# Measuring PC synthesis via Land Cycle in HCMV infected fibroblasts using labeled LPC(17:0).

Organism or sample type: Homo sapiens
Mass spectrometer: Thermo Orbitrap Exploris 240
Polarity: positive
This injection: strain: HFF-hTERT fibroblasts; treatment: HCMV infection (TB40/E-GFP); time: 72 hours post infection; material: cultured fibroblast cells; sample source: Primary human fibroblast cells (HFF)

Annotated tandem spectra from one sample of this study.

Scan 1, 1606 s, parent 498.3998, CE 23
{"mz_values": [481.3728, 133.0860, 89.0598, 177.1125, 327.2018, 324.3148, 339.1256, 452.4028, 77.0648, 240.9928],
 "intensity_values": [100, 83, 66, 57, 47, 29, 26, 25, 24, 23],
 "ann": ["C25H53O8+", "C6H13O3+", "C4H9O2+", "C8H17O4+", "C14H31O8+", "", "", "", "", ""]}
Call: C25H56NO8+; most likely C25H52O8 as [M+NH4]+. No structure assigned.
Chance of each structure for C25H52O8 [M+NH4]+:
  CCCCCCCCCCCOCCOCCOCCOCCOCCOCCOCCO: 51%
  none of these: 49%

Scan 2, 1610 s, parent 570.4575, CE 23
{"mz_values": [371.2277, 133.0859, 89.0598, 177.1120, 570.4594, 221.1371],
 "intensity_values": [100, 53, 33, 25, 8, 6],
 "ann": ["C16H35O9+", "C6H13O3+", "C4H9O2+", "C8H17O4+", "C29H64NO9+ precursor", ""]}
Call: C29H64NO9+; most likely C29H60O9 as [M+NH4]+. No structure assigned.
Chance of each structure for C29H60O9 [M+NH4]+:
  CCCCCCCCCCCC(C)OCCOCCOCCOCCOCCOCCOCCOCCO: 23%
  CCCCCCCCCCCCCOCCOCCOCCOCCOCCOCCOCCOCCO: 6%
  CCCCCCC(CCCCCC)OCCOCCOCCOCCOCCOCCOCCOCCO (in silico): 3%
  none of these: 68%

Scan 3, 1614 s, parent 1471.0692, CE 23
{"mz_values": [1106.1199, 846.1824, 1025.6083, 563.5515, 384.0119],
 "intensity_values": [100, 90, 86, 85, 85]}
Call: Unknown.
